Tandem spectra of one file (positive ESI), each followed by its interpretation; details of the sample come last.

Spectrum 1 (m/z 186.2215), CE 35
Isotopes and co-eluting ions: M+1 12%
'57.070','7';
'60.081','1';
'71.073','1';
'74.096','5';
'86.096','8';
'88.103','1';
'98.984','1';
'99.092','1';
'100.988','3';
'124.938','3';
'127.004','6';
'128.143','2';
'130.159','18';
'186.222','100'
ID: The ion is C12H28N+. RT = 9.4 min.
Peak formulas, by exact mass: 57.070 = C4H9+; 60.081 = C3H10N+; 74.096 = C4H12N+; 86.096 = C5H12N+; 128.143 = C8H18N+; 130.159 = C8H20N+; 186.222 = C12H28N+ precursor

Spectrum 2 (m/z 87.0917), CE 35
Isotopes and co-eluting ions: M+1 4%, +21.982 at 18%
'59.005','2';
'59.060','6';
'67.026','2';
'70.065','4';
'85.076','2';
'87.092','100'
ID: C4H11N2+; most likely C4H10N2 as [M+H]+. No structure assigned. RT = 9.4 min.
Structure candidates for C4H10N2 [M+H]+, most likely first: (3-methylaziridin-2-yl)methanamine, CC1NC1CN 7%; N-ethyl-2-iminoethanamine, CCNCC=N 5%; 1-ethenyl-1-ethylhydrazine, C=CN(N)CC 4%; something else 84%
Peak formulas, by exact mass: 59.060 = C2H7N2+; 70.065 = C4H8N+; 87.092 = C4H11N2+ precursor

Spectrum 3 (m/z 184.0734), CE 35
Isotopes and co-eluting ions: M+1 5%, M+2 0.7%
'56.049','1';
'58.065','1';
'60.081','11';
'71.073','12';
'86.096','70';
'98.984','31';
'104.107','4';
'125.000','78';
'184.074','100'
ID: The ion is C5H15NO4P+. RT = 9.5 min.
Peak formulas, by exact mass: 60.081 = C3H10N+; 86.096 = C5H12N+; 98.984 = H4O4P+; 104.107 = C5H14NO+; 125.000 = C2H6O4P+; 184.074 = C5H15NO4P+ precursor

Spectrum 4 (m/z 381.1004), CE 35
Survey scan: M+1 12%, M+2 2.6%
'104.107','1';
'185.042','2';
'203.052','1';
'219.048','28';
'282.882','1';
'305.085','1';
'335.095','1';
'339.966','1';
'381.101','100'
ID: [M+Na]+ of Lactobionic acid (C12H22O12); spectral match. O=C(O)C(O)C(O)C(OC1OC(CO)C(O)C(O)C1O)C(O)CO Regioisomers cannot be ruled out by MS2. RT = 9.5 min.
Peak formulas, by exact mass: 185.042 = C6H10NaO5+; 203.052 = C6H12NaO6+; 219.048 = C6H12NaO7+; 305.085 = C10H18NaO9+; 335.095 = C11H20NaO10+; 381.101 = C12H22NaO12+ precursor

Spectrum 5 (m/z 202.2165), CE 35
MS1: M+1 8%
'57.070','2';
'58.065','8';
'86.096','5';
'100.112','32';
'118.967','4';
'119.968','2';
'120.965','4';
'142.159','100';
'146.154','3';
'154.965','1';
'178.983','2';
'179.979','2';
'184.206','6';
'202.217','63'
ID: C12H28NO+; most likely C12H27NO as [M+H]+. No structure assigned. Likely class: Organonitrogen compounds. RT = 9.5 min.
Structure candidates for C12H27NO [M+H]+, most likely first: 4-(dibutylamino)butan-2-ol, CCCCN(CCCC)CCC(C)O (in silico) 15%; something else 85%
Peak formulas, by exact mass: 58.065 = C3H8N+; 86.096 = C5H12N+; 100.112 = C6H14N+; 142.159 = C9H20N+; 184.206 = C12H26N+; 202.217 = C12H28NO+ precursor

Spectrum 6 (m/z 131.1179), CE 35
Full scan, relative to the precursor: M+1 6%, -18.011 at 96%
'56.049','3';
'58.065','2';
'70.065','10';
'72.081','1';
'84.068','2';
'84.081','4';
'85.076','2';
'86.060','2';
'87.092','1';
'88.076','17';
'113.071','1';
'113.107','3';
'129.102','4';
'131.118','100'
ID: Formula C6H14N2O, ion [M+H]+. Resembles 1-Piperazineethanol (N1(CCO)CCNCC1) but not peak for peak; possibly an isomer. RT = 9.5 min.
Peak formulas, by exact mass: 56.049 = C3H6N+; 58.065 = C3H8N+; 70.065 = C4H8N+; 84.081 = C5H10N+; 88.076 = C4H10NO+; 113.107 = C6H13N2+; 131.118 = C6H15N2O+ precursor

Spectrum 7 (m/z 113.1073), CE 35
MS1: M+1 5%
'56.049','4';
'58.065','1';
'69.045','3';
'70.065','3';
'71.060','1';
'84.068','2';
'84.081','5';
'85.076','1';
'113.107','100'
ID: 1,4-Diazabicyclo[2.2.2]octane, C6H12N2, [M+H]+, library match (level 2). SMILES C1CN2CCN1CC2. RT = 9.5 min.
Peak formulas, by exact mass: 56.049 = C3H6N+; 58.065 = C3H8N+; 70.065 = C4H8N+; 84.081 = C5H10N+; 113.107 = C6H13N2+ precursor

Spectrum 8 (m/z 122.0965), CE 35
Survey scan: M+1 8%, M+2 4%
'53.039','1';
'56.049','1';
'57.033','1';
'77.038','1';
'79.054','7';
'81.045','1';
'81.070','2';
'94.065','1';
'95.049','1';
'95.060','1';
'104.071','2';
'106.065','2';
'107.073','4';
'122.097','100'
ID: C8H12N+; most likely C8H11N as [M+H]+. No structure assigned. RT = 9.5 min.
Structure candidates for C8H11N [M+H]+, most likely first: 2,4,6-Trimethylpyridine, Cc1cc(C)nc(C)c1 41%; 2,3,6-trimethylpyridine, Cc1ccc(C)c(C)n1 6%; something else 53%
Peak formulas, by exact mass: 53.039 = C4H5+; 56.049 = C3H6N+; 77.038 = C6H5+; 79.054 = C6H7+; 81.070 = C6H9+; 94.065 = C6H8N+; 106.065 = C7H8N+; 107.073 = C7H9N+•; 122.097 = C8H12N+ precursor

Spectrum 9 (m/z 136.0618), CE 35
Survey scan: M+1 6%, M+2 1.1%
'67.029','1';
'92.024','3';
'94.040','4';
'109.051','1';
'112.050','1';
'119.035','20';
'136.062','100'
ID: C5H5N5, seen as [M+H]+. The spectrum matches Adenine, Nc1ncnc2[nH]cnc12 (MSI level 2). RT = 9.5 min.
Peak formulas, by exact mass: 67.029 = C3H3N2+; 92.024 = C4H2N3+; 94.040 = C4H4N3+; 109.051 = C4H5N4+; 119.035 = C5H3N4+; 136.062 = C5H6N5+ precursor

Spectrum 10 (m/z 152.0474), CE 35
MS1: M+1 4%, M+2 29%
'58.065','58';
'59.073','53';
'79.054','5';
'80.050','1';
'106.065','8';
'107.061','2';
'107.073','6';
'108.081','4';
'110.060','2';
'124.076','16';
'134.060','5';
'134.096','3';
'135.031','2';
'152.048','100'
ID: The ion is C6H11KNO+. Another ion of the same compound would help confirm this. RT = 9.5 min.
Peak formulas, by exact mass: 58.065 = C3H8N+; 79.054 = C6H7+; 152.048 = C6H11KNO+ precursor

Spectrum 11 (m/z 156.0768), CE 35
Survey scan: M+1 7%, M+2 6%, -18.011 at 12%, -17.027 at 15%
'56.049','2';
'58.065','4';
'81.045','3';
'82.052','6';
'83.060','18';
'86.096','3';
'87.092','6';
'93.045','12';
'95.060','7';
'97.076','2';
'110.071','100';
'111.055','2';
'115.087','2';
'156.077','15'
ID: Level 2: histidine | C6H9N3O2 | [M+H]+ | C(N)(Cc1cnc[nH]1)C(=O)O. RT = 9.5 min.
Peak formulas, by exact mass: 56.049 = C3H6N+; 81.045 = C4H5N2+ (piece *Cc1cnc[nH]1); 83.060 = C4H7N2+ (piece *Cc1cnc[nH]1); 93.045 = C5H5N2+; 95.060 = C5H7N2+; 110.071 = C5H8N3+ histidine immonium; 111.055 = C5H7N2O+; 156.077 = C6H10N3O2+ precursor

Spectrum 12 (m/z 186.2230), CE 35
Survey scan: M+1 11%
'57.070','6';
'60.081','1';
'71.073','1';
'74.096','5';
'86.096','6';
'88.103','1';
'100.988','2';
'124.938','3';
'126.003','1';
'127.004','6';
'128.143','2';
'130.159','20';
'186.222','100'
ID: The ion is C12H28N+. RT = 9.5 min.
Peak formulas, by exact mass: 57.070 = C4H9+; 60.081 = C3H10N+; 74.096 = C4H12N+; 86.096 = C5H12N+; 128.143 = C8H18N+; 130.159 = C8H20N+; 186.222 = C12H28N+ precursor

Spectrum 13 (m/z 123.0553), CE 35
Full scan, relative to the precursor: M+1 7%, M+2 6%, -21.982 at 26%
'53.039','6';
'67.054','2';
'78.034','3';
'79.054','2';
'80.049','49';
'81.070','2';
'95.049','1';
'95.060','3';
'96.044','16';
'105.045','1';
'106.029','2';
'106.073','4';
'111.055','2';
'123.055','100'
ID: [M+H]+, C6H6N2O, NC(=O)c1cccnc1, Nicotinamide [level 2] Ambiguous: Isonicotinamide (NC(=O)c1ccncc1) fits too. RT = 9.5 min.
Peak formulas, by exact mass: 53.039 = C4H5+; 78.034 = C5H4N+; 80.049 = C5H6N+; 96.044 = C5H6NO+; 105.045 = C6H5N2+; 106.029 = C6H4NO+; 123.055 = C6H7N2O+ precursor

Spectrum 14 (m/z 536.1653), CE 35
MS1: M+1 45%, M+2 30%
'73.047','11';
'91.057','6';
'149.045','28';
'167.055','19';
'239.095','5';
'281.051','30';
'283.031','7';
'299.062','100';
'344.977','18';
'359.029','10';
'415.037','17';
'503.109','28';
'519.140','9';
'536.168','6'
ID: Unknown. RT = 9.5 min

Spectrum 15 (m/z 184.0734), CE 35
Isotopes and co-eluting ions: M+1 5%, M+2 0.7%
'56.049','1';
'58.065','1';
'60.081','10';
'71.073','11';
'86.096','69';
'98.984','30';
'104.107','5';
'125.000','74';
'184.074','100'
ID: The ion is C5H15NO4P+. RT = 9.5 min.
Peak formulas, by exact mass: 60.081 = C3H10N+; 86.096 = C5H12N+; 98.984 = H4O4P+; 104.107 = C5H14NO+; 125.000 = C2H6O4P+; 184.074 = C5H15NO4P+ precursor

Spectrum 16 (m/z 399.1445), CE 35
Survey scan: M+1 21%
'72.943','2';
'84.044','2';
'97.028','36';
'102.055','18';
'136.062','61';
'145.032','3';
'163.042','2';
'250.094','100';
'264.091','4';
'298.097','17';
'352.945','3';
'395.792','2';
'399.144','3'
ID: C15H22N6O5S, seen as [M+H]+. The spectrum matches S-adenosyl-L-methionine, c1(N)ncnc2c1ncn2C1OC(C[S+](C)CCC(N)C(=O)[O-])C(O)C1O (MSI level 2). RT = 9.5 min.
Peak formulas, by exact mass: 97.028 = C5H5O2+; 102.055 = C4H8NO2+; 136.062 = C5H6N5+ protonated adenine; 250.094 = C10H12N5O3+ (piece *CC1OC(n2cnc3c(N)ncnc32)C(O)C1O); 298.097 = C11H16N5O3S+; 399.144 = C15H23N6O5S+ precursor

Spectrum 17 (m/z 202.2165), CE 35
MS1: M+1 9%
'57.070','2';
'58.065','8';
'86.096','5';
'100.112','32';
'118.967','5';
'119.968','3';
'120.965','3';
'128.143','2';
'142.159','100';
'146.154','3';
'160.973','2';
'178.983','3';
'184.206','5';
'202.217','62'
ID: C12H28NO+; most likely C12H27NO as [M+H]+. No structure assigned. Likely class: Organonitrogen compounds. RT = 9.5 min.
Structure candidates for C12H27NO [M+H]+, most likely first: 4-(dibutylamino)butan-2-ol, CCCCN(CCCC)CCC(C)O (in silico) 15%; something else 85%
Peak formulas, by exact mass: 58.065 = C3H8N+; 86.096 = C5H12N+; 100.112 = C6H14N+; 142.159 = C9H20N+; 184.206 = C12H26N+; 202.217 = C12H28NO+ precursor

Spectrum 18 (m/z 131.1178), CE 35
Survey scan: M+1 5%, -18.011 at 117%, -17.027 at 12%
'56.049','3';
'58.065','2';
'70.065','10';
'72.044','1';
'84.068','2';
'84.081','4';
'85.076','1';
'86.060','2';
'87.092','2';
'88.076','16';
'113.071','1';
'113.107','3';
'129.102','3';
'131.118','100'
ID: Formula C6H14N2O, ion [M+H]+. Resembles 1-Piperazineethanol (OCCN1CCNCC1) but not peak for peak; possibly an isomer. RT = 9.5 min.
Peak formulas, by exact mass: 56.049 = C3H6N+; 58.065 = C3H8N+; 70.065 = C4H8N+; 84.081 = C5H10N+; 88.076 = C4H10NO+; 113.107 = C6H13N2+; 131.118 = C6H15N2O+ precursor

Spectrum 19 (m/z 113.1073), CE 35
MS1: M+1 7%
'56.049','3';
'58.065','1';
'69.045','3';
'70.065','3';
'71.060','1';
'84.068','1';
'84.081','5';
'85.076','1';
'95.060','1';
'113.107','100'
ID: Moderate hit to 1,4-Diazabicyclo[2.2.2]octane, C1CN2CCN1CC2; C6H12N2 as [M+H]+. The formula is firmer than the structure. RT = 9.6 min.
Peak formulas, by exact mass: 56.049 = C3H6N+; 58.065 = C3H8N+; 70.065 = C4H8N+; 84.081 = C5H10N+; 113.107 = C6H13N2+ precursor

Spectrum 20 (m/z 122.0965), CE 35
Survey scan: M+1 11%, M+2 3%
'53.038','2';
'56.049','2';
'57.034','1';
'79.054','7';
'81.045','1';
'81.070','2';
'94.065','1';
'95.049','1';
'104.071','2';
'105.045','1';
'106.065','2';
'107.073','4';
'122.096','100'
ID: The ion is C8H12N+. RT = 9.6 min.
Peak formulas, by exact mass: 53.038 = C4H5+; 56.049 = C3H6N+; 79.054 = C6H7+; 81.070 = C6H9+; 94.065 = C6H8N+; 106.065 = C7H8N+; 107.073 = C7H9N+•; 122.096 = C8H12N+ precursor

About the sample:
Organism: Homo sapiens
Instrument: Thermo Orbitrap Fusion Lumos Tribrid
This injection: clinical group: leukemia; material: pre-infusion CD19 CAR-T cells; method: HILIC positive mode; sample source: CAR-T cells; outcome: Long term responders
Dataset: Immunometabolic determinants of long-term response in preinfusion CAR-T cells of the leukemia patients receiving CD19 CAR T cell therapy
